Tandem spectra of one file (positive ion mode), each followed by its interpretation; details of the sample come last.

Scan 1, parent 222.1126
222.1129: 100.0 "C12H16NO3+ precursor",
200.0167: 9.8,
199.9966: 14.2,
198.0189: 15.3,
178.1228: 44.2 "C11H16NO+",
176.9817: 11.1,
163.0394: 12.9 "C9H7O3+",
157.9741: 15.1,
139.9633: 11.3,
135.0442: 14.4 "C8H7O2+",
119.0493: 48.2 "C8H7O+",
111.9686: 13.5,
91.0543: 11.2 "C7H7+",
58.0657: 43.6 "C3H8N+"
Call: Composition C12H16NO3+; not identified further. (p = 1.00). It comes off at 8.1 min.
Candidates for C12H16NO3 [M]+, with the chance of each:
- C[N+](C)(C)CC(=O)c1ccc(C(=O)O)cc1 (in silico) (0.10)
- C[N+](C)(C)C(C(=O)O)C(=O)c1ccccc1 (in silico) (0.10)
- not listed (0.80)

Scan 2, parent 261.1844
261.1851: 100.0 "C17H25O2+ precursor",
234.2876: 3.0,
205.1231: 6.7 "C13H17O2+",
175.8559: 2.9,
163.1112: 3.8 "C11H15O+",
149.0236: 11.5,
109.1015: 3.2 "C8H13+",
73.9699: 2.3,
65.9526: 2.3,
57.0704: 21.1 "C4H9+"
Call: Composition C17H25O2+; not identified further. (p = 0.99). It comes off at 8.7 min.
Candidates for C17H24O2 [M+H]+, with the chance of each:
- 1-(3,5-ditert-butyl-4-hydroxyphenyl)prop-2-en-1-one, C=CC(=O)c1cc(C(C)(C)C)c(O)c(C(C)(C)C)c1 (0.06)
- 6,8-ditert-butyl-3,4-dihydrochromen-2-one, CC(C)(C)c1cc2c(c(C(C)(C)C)c1)OC(=O)CC2 (0.03)
- CC(=O)c1cc(C(C)(C)C)c(C=O)c(C(C)(C)C)c1 (in silico) (0.03)
- not listed (0.88)

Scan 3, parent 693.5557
553.5385: 13.6,
552.5353: 100.0 "C35H70NO3+",
534.5242: 6.5 "C35H68NO2+",
326.3052: 19.9 "C20H40NO2+",
308.2944: 9.0 "C20H38NO+",
266.2840: 7.2 "C18H36N+",
184.0735: 8.3 "C5H15NO4P+",
109.1013: 5.8 "C8H13+",
95.0856: 10.4 "C7H11+",
84.0446: 5.1 "C4H6NO+",
83.0858: 5.9 "C6H11+",
81.0701: 9.6 "C6H9+",
67.0546: 6.6 "C5H7+",
60.0449: 6.3 "C2H6NO+"
Call: Composition C37H78N2O7P+; not identified further. Likely class: Organic phosphoric acids and derivatives. (p = 0.97). It comes off at 7.7 min.

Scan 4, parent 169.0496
169.0497: 59.6 "C8H9O4+ precursor",
154.0265: 6.4,
151.0757: 10.0,
141.0546: 100.0 "C7H9O3+",
126.0311: 19.7 "C6H6O3+•",
125.0597: 9.9 "C7H9O2+",
123.0805: 22.3,
111.0442: 22.3 "C6H7O2+",
109.0649: 12.5,
109.0285: 33.5 "C6H5O2+",
105.0700: 6.8,
95.0856: 14.8,
81.0701: 12.0 "C6H9+",
81.0337: 6.4 "C5H5O+"
Call: Likely formula C8H8O4 ([M+H]+, ion C8H9O4+). (p = 0.96). It comes off at 8.5 min.
Candidates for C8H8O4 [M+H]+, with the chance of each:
- 2,6-Dimethoxyquinone, COC1=CC(=O)C=C(OC)C1=O (0.18)
- 2,5-Dimethoxy-1,4-benzoquinone, COC1=CC(=O)C(OC)=CC1=O (0.14)
- 4,5-dimethoxycyclohexa-3,5-diene-1,2-dione, COC1=CC(=O)C(=O)C=C1OC (0.05)
- 3,5-dimethoxycyclohexa-3,5-diene-1,2-dione, COC1=CC(=O)C(=O)C(OC)=C1 (0.04)
- not listed (0.59)

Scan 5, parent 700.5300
364.2614: 25.1 "C18H39NO4P+",
337.2736: 100.0 "C21H37O3+",
266.2841: 14.1 "C18H36N+",
184.0735: 25.8 "C5H15NO4P+",
121.1013: 8.4,
109.1012: 13.7 "C8H13+",
97.1013: 8.9 "C7H13+",
95.0856: 23.8 "C7H11+",
93.0700: 10.1 "C7H9+",
83.0857: 12.5 "C6H11+",
81.0701: 25.3 "C6H9+",
79.0545: 7.8 "C6H7+",
69.0703: 16.1 "C5H9+",
67.0546: 19.3 "C5H7+"
Call: Composition C39H75NO7P+; not identified further. Likely class: Glycerophospholipids. (p = 1.00). It comes off at 7.7 min.

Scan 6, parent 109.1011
109.1013: 59.6 "C8H13+ precursor",
97.0095: 3.8,
96.0096: 7.5,
93.0446: 2.9,
87.0042: 36.1,
85.0071: 4.4,
81.0701: 40.7 "C6H9+",
81.0336: 3.9,
79.0545: 11.2 "C6H7+",
69.0704: 3.4,
68.9354: 8.9,
67.9353: 77.8,
67.0546: 100.0 "C5H7+",
55.0549: 9.4 "C4H7+"
Call: Composition C8H13+; not identified further. (p = 0.98). It comes off at 8.6 min.
Candidates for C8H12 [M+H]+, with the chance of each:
- 4-Vinylcyclohexene, C=CC1CC=CCC1 (0.06)
- 1,3-Octadiene, C1=CCCCCC=C1 (0.04)
- not listed (0.90)

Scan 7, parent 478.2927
454.4378: 7.3,
408.1478: 7.3,
337.2735: 100.0 "C21H37O3+",
309.1596: 7.6,
227.1270: 7.7 "C12H19O4+",
206.7820: 7.6,
199.0764: 7.0 "C13H11O2+",
186.9482: 7.0,
163.9401: 6.9,
95.0855: 12.8 "C7H11+",
83.0858: 7.7 "C6H11+",
81.0699: 14.7 "C6H9+",
69.0705: 6.8 "C5H9+",
55.0547: 7.4 "C4H7+"
Call: lysophosphatidylethanolamine; LPE 18:2; C23H44NO7P; [M+H]+. It comes off at 8.6 min.

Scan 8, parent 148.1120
148.1122: 15.7 "C10H14N+ precursor",
124.9679: 2.3,
123.9645: 15.7,
106.0733: 3.7,
105.0700: 100.0 "C8H9+",
64.9277: 3.7
Call: Composition C10H14N+; not identified further. (p = 0.99). It comes off at 7.8 min.

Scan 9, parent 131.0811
131.0809: 77.3 "C5H11N2O2+ precursor",
125.9609: 9.7,
122.0194: 26.8,
121.9666: 8.2,
114.0551: 29.0 "C5H8NO2+",
113.9639: 21.8,
103.0544: 32.0,
90.9480: 8.1,
90.0552: 37.1 "C3H8NO2+",
88.0044: 9.5,
86.0601: 18.9 "C4H8NO+",
85.0762: 100.0 "C4H9N2+",
72.9374: 18.8,
71.0494: 8.3 "C4H7O+"
Call: Composition C5H11N2O2+; not identified further. Likely class: Carboxylic acids and derivatives. (p = 0.96). It comes off at 8.6 min.

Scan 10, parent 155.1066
155.1065: 22.4 "C9H15O2+ precursor",
149.9615: 41.7,
131.9744: 57.9,
113.9638: 98.8,
109.1013: 75.7 "C8H13+",
109.0649: 23.6 "C7H9O+",
95.0856: 100.0 "C7H11+",
95.0491: 32.3 "C6H7O+",
81.0701: 32.5 "C6H9+",
72.9374: 46.1,
71.0859: 26.5 "C5H11+",
71.0495: 26.3 "C4H7O+",
67.0546: 75.7 "C5H7+",
51.9406: 25.4
Call: Composition C9H15O2+; not identified further. (p = 1.00). It comes off at 8.5 min.
Candidates, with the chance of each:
- 5-pentyl-3H-furan-2-one, CCCCCC1=CCC(=O)O1 as [M+H]+ (0.05)
- 4-oxononanoic acid, CCCCCC(=O)CCC(=O)O as [M+H-H2O]+ (0.05)
- not listed (0.90)

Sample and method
Organism or sample type: Homo sapiens
MS platform: Q Exactive
Material: nasal cavity
Method: C18 positive ESI, Q Exactive
Clinical group: healthy
Extract: ethanol-water (9:1)
Title: Amerindians UrbanizationGradient
Accession: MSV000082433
